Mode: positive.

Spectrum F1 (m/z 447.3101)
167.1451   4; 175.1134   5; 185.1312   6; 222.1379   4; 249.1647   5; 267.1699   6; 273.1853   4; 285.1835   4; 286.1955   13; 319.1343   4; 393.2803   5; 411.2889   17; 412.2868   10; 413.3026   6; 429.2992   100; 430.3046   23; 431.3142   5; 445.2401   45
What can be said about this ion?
Assigned ions: 429.2992 C27H41O4+, 411.2889 C27H39O3+, 185.1312 C14H17+. Composition C27H43O5+; not identified further. (p = 0.97). It comes off at 4.9 min.

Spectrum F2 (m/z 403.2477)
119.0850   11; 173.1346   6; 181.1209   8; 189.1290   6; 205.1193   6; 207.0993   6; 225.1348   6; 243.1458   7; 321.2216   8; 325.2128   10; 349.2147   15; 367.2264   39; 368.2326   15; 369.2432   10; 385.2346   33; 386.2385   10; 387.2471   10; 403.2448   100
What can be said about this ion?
Composition C24H35O5+; not identified further. (p = 1.00). It comes off at 4.4 min.

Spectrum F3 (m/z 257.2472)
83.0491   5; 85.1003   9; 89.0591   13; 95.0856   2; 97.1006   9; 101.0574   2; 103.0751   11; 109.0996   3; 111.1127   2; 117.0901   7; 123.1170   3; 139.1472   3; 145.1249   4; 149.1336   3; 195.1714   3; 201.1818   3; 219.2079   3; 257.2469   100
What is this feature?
Assigned ions: 103.0751 C5H11O2+, 97.1006 C7H13+, 85.1003 C6H13+. Composition C16H33O2+; not identified further. Likely class: Fatty Acyls. (p = 1.00). It comes off at 7.6 min.
Ranked candidates for C16H32O2 [M+H]+: Methyl pentadecanoate, CCCCCCCCCCCCCCC(=O)OC 30%; Tetradecyl acetate, CCCCCCCCCCCCCCOC(C)=O 4%; something else 66%

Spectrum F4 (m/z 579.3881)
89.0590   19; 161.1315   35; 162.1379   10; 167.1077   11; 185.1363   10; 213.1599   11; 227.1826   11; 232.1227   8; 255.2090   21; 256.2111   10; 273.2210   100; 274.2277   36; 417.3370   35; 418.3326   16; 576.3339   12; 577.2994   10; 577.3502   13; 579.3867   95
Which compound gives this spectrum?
Composition C33H55O8+; not identified further. (p = 0.95). It comes off at 4.5 min.
Ranked candidates: Asparagoside B, CC(CCC1(O)OC2CC3C4CCC5CC(O)CCC5(C)C4CCC3(C)C2C1C)COC1OC(CO)C(O)C(O)C1O as [M+H-H2O]+ 13%; Timosaponin a1, CC1CCC2(OC1)OC1CC3C4CCC5CC(OC6OC(CO)C(O)C(O)C6O)CCC5(C)C4CCC3(C)C1C2C as [M+H]+ 7%; CC(CCC1(O)OC2CC3C4CC=C5CCCCC5(C)C4CCC3(C)C2C1C)COC1OC(CO)C(O)C(O)C1O as [M+H]+ 6%; CC1CCC2(OC1)OC1CC3C4CCC5CC(OC(O)C(O)=C(O)C(O)CCO)CCC5(C)C4CCC3(C)C1C2C as [M+H]+ 5%; CC1=C(CCC(C)COC2OC(CO)C(O)C(O)C2O)OC2CC3C4CCC5CC(O)CCC5(C)C4CCC3(C)C12 as [M+H]+ (in silico) 4%; something else 65%

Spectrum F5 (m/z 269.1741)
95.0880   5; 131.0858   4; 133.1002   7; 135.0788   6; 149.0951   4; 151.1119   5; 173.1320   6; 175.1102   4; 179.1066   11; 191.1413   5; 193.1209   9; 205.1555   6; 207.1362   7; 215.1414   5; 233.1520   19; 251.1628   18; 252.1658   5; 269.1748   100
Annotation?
C15H25O4+; most likely C15H24O4 as [M+H]+. No structure assigned. (p = 0.86). It comes off at 2.4 min.
Ranked candidates for C15H24O4 [M+H]+: Deoxydihydro-artemisinin, CC1CCC2C(C)C(O)OC3OC4(C)CCC1C32O4 10%; CC1CCC2C(C)COC3OC4(C)CCC1C32OO4 3%; something else 87%

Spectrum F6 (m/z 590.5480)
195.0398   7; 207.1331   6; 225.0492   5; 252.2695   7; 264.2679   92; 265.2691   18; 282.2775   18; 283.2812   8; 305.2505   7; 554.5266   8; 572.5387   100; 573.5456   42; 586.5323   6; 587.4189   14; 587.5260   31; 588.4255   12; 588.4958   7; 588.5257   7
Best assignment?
Cer 18:1;O2/20:2, C38H71NO3, [M+H]+; ceramide by its class-specific fragments. It comes off at 10.0 min.

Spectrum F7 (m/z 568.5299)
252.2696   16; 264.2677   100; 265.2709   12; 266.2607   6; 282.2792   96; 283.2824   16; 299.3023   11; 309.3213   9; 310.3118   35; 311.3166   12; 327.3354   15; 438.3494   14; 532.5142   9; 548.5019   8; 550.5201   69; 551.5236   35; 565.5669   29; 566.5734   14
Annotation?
C35H70NO4+; most likely C35H69NO4 as [M+H]+. No structure assigned. (p = 0.97). It comes off at 9.4 min.

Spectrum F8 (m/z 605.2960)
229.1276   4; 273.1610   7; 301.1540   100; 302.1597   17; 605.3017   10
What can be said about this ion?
Composition C33H41N4O7+; not identified further. Likely class: Tetrapyrroles and derivatives. (p = 0.96). It comes off at 4.3 min.

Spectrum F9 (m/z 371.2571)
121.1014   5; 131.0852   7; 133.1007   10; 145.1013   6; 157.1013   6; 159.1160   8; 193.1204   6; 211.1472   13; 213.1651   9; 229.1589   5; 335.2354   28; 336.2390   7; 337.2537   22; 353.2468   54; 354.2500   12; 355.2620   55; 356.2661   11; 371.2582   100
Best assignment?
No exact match. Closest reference: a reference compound, CC(CCC(=O)OCC#CCO)C1CCC2C3CCC4CC(=O)CCC4(C)C3CC(O)C12C ([M+H]+ 459.3105), shifted by -88.0524 (-C4H8O2). (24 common, 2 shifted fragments) Formula C24H34O3, [M+H]+. The link is tentative. It comes off at 5.4 min.

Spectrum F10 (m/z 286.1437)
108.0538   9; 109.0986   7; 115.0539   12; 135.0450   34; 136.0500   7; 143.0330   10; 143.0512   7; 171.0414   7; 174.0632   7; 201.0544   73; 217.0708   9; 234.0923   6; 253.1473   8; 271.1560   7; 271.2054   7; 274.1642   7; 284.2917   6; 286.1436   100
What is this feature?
Composition C17H20NO3+; not identified further. Likely class: Benzodioxoles. (p = 1.00). It comes off at 4.9 min.

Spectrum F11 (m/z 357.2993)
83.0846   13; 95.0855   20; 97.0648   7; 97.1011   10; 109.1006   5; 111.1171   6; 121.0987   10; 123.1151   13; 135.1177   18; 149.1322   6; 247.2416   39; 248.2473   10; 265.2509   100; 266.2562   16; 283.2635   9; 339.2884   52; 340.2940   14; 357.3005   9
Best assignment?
Lipid MG 18:1 (C21H40O4, [M+H]+), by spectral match. Class: monoacylglycerol. It comes off at 7.3 min.

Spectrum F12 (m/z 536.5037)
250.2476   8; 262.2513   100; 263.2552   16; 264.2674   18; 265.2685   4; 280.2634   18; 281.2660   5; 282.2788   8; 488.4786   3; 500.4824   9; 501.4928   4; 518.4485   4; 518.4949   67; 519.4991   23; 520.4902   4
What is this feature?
C34H66NO3+; most likely C34H65NO3 as [M+H]+. No structure assigned. Likely class: Sphingolipids. (p = 0.99). It comes off at 9.4 min.

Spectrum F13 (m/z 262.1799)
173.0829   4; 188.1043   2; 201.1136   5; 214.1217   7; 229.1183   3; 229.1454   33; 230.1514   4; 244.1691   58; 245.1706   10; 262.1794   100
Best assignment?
C16H24NO2+; most likely C16H23NO2 as [M+H]+. No structure assigned. (p = 0.93). It comes off at 5.6 min.

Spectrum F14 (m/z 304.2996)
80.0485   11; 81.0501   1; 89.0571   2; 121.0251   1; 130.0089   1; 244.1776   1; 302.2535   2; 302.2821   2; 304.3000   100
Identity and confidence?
Composition C21H38N+; not identified further. Likely class: Pyridines and derivatives. (p = 1.00). It comes off at 8.5 min.

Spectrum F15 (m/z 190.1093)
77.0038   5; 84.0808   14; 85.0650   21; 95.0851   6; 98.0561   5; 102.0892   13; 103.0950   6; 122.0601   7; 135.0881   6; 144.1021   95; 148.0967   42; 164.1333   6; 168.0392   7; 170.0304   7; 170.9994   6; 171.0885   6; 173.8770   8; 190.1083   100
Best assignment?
Composition C8H16NO4+; not identified further. Likely class: Carboxylic acids and derivatives. (p = 0.92). It comes off at 0.6 min.

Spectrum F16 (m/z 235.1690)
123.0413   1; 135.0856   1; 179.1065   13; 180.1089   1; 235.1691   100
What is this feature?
Best structure, with high confidence: 3,5-Ditert-butyl-4-hydroxybenzaldehyde, CC(C)(C)c1cc(C=O)cc(C(C)(C)C)c1O (C15H22O2, [M+H]+). (p = 0.91). It comes off at 5.9 min.
Ranked candidates for C15H22O2 [M+H]+: 3,5-Ditert-butyl-4-hydroxybenzaldehyde, CC(C)(C)c1cc(C=O)cc(C(C)(C)C)c1O 91%; 3,5-Di-tert-butylsalicylaldehyde, CC(C)(C)c1cc(C=O)c(O)c(C(C)(C)C)c1 5%; something else 4%

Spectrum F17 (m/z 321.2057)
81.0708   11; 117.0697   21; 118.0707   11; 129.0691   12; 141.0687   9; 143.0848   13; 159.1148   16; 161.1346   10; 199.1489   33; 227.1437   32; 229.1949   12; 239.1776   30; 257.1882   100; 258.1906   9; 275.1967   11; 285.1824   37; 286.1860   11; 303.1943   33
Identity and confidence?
Composition C19H29O4+; not identified further. This ion alone may not settle the call. (p = 0.93). It comes off at 3.7 min.

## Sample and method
Organism or sample type: Homo sapiens
MS platform: maXis
Study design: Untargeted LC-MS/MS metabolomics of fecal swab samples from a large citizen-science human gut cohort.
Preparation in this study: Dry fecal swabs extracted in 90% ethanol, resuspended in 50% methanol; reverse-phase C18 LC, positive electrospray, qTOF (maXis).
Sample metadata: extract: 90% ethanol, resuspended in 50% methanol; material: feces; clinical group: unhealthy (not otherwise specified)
Title: AmericanGut3K dataset
Tags: Fecal
